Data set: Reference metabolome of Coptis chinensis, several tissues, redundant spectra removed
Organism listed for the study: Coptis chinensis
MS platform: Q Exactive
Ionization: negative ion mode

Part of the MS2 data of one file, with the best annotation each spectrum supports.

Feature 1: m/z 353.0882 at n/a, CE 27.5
173.045 48 C7H9O5- loss of C9H8O4
179.035 39
191.056 999 C7H11O6- quinate
353.088 91 C16H17O9- (precursor)
Call: [M-H]- of C16H18O9: Chlorogenic Acid, O=C(C=Cc1ccc(O)c(O)c1)OC1CC(O)(C(=O)O)CC(O)C1O. Likely class: Organooxygen compounds. Estimated probability 0.90.
Structure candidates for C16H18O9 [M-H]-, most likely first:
Chlorogenic Acid, O=C(C=Cc1ccc(O)c(O)c1)OC1CC(O)(C(=O)O)CC(O)C1O, p=90%
none of these, p=10%

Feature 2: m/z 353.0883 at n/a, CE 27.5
55.019 129 C3H3O-
75.009 90 C2H3O3-
129.019 180 C5H5O4-
135.045 48 C8H7O2-
149.025 203 C8H5O3-
164.048 689 C9H8O3-•
173.046 55 C7H9O5- loss of C9H8O4
175.003 39
179.071 195 C10H11O3- loss of C6H6O6
190.027 938 C10H6O4-•
191.056 304 C7H11O6- loss of C9H6O3
205.051 999 C11H9O4- loss of C5H8O5
223.061 733 C11H11O5- loss of C5H6O4
353.088 753 C16H17O9- (precursor)
Call: C16H17O9-; most likely C16H18O9 as [M-H]-. No structure assigned. Estimated probability 0.89.

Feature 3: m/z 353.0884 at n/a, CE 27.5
135.046 47 C8H7O2-
173.046 73 C7H9O5- loss of C9H8O4
179.036 48 C9H7O4- caffeate
191.056 999 C7H11O6- quinate
353.088 116 C16H17O9- (precursor)
Call: [M-H]- of C16H18O9: Chlorogenic Acid, O=C(C=Cc1ccc(O)c(O)c1)OC1CC(O)(C(=O)O)CC(O)C1O. Likely class: Organooxygen compounds. Estimated probability 0.90.
Structure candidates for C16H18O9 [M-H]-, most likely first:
Chlorogenic Acid, O=C(C=Cc1ccc(O)c(O)c1)OC1CC(O)(C(=O)O)CC(O)C1O, p=90%
none of these, p=10%

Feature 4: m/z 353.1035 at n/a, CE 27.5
59.014 84 C2H3O2-
78.959 184
152.996 515
251.072 186 C16H11O3- loss of C4H6O3
263.072 176 C17H11O3- loss of C3H6O3
264.080 101 C17H12O3-•
279.067 545 C17H11O4- loss of C3H6O2
294.090 116 C18H14O4-•
295.062 332 C17H11O5- loss of C3H6O
307.061 184 C18H11O5- loss of C2H6O
322.085 140 C19H14O5-•
323.057 801 C18H11O6- loss of C2H6
338.080 294 C19H14O6-•
353.103 999 C20H17O6- (precursor)
Call: The ion is C20H17O6-. Estimated probability 1.00.

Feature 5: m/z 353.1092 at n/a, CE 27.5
59.014 184 C2H3O2-
71.014 126 C3H3O2-
73.029 158 C3H5O2-
89.024 181 C3H5O3-
93.035 376 C6H5O-
99.009 97 C4H3O3-
101.024 61 C4H5O3-
111.045 228 C6H7O2-
137.024 191 C7H5O3-
143.035 55 C6H7O4-
155.035 93 C7H7O4- loss of C6H14O7
173.045 999 C7H9O5- loss of C6H12O6
179.056 114 C6H11O6- loss of C7H10O5
353.110 265 C13H21O11- (precursor)
Call: C13H21O11-; most likely C13H22O11 as [M-H]-. No structure assigned. Likely class: Organooxygen compounds. Estimated probability 0.99.
Structure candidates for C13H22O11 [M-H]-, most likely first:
O=C(O)C1(O)CC(O)C(OC2OC(CO)C(O)C(O)C2O)C(O)C1 (in silico), p=8%
O=C(O)C1(OC2OC(CO)C(O)C(O)C2O)CC(O)C(O)C(O)C1 (in silico), p=5%
O=C(O)C1(O)CC(O)C(O)C(OC2OC(CO)C(O)C(O)C2O)C1 (in silico), p=3%
none of these, p=84%

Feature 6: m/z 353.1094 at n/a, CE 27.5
59.014 163 C2H3O2-
71.014 115 C3H3O2-
89.024 99 C3H5O3-
93.035 260 C6H5O-
101.024 71 C4H5O3-
111.045 86 C6H7O2-
137.025 83 C7H5O3-
155.035 75 C7H7O4- loss of C6H14O7
173.046 649 C7H9O5- loss of C6H12O6
191.057 60 C7H11O6- loss of C6H10O5
211.001 51
254.992 41
263.002 71
353.109 999 C13H21O11- (precursor)
Call: C13H21O11-; most likely C13H22O11 as [M-H]-. No structure assigned. Likely class: Organooxygen compounds. Estimated probability 0.97.
Structure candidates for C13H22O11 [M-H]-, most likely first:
O=C(O)C1(O)CC(O)C(OC2OC(CO)C(O)C(O)C2O)C(O)C1 (in silico), p=8%
O=C(O)C1(OC2OC(CO)C(O)C(O)C2O)CC(O)C(O)C(O)C1 (in silico), p=5%
O=C(O)C1(O)CC(O)C(O)C(OC2OC(CO)C(O)C(O)C2O)C1 (in silico), p=3%
none of these, p=84%

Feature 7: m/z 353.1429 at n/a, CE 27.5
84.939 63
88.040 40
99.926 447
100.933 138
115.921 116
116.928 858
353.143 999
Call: Unassigned.

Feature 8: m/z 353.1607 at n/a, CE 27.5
59.014 31 C2H3O2-
71.014 69 C3H3O2-
101.024 55 C4H5O3-
113.024 32 C5H5O3-
135.045 422 C8H7O2-
161.046 70
173.097 33
190.100 999 C12H14O2-•
191.108 395 C12H15O2- loss of C6H10O5
233.118 59 C14H17O3- loss of C4H8O4
353.160 45 C18H25O7- (precursor)
Call: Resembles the [M-H]- spectrum of 2-(hydroxymethyl)-6-[4-hydroxy-2-(3-methylbut-2-enyl)phenoxy]oxane-3,4,5-triol (CC(C)=CCc1cc(O)ccc1OC1OC(CO)C(O)C(O)C1O, m/z 339.1449); the precursor differs by +CH2. Ion C18H25O7-, neutral C18H26O7. Suggests one more CH2 (methylated form or homolog). The formula is firmer than the structure.

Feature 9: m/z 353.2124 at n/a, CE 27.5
87.009 24 C3H3O3-
187.040 34 C11H7O3- loss of C12H22
197.097 29 C14H13O- loss of C9H16O2
227.071 23 C14H11O3- loss of C9H18
239.144 25 C17H19O- loss of C6H10O2
241.087 211 C15H13O3- loss of C8H16
270.163 63 C18H22O2-•
282.163 58 C19H22O2-•
283.134 88 C18H19O3- loss of C5H10
296.143 34 C19H20O3-•
310.158 92 C20H22O3-•
310.194 55 C21H26O2-•
325.218 30 C22H29O2- loss of CO
353.212 999 C23H29O3- (precursor)
Call: C23H29O3-; most likely C23H30O3 as [M-H]-. No structure assigned. Estimated probability 0.99.

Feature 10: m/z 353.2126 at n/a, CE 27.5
163.113 639 C11H15O- loss of C12H14O2
177.092 589 C11H13O2- loss of C12H16O
353.212 999 C23H29O3- (precursor)
Call: C23H29O3-; most likely C23H30O3 as [M-H]-. No structure assigned. Likely class: Benzene and substituted derivatives. Estimated probability 1.00.
Structure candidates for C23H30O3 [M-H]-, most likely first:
Cc1cc(Cc2cc(C)cc(C(C)(C)C=O)c2O)c(O)c(C(C)(C)C)c1 (in silico), p=10%
Cc1cc(C(C)(C)C)cc(Cc2cc(C(C)(C)C)cc(C=O)c2O)c1O, p=9%
Cc1cc(Cc2cc(C=O)cc(C(C)(C)C)c2O)c(O)c(C(C)(C)C)c1 (in silico), p=4%
bis(3-tert-butyl-2-hydroxy-5-methylphenyl)methanone, Cc1cc(C(=O)c2cc(C)cc(C(C)(C)C)c2O)c(O)c(C(C)(C)C)c1, p=3%
none of these, p=74%

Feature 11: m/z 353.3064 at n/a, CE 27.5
307.301 891 C21H39O- loss of CH2O2
335.296 28
353.306 999 C22H41O3- (precursor)
Call: The ion is C22H41O3-. Likely class: Fatty Acyls. Estimated probability 1.00.

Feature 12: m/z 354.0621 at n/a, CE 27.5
91.019 40
109.030 255 C6H5O2-
134.025 182 C7H4NO2-
135.009 65
152.035 38 C7H6NO3-
153.019 61 C7H5O4-
162.020 65
190.051 309 C10H8NO3- loss of C8H4O4
191.035 37 C10H7O4- loss of C8H5NO3
218.046 51 C11H8NO4- loss of C7H4O3
310.073 52 C17H12NO5- loss of CO2
311.057 40 C17H11O6- loss of HNCO
326.068 127 C17H12NO6- loss of CO
354.063 999 C18H12NO7- (precursor)
Call: C18H12NO7-; most likely C18H13NO7 as [M-H]-. No structure assigned. Estimated probability 0.96.
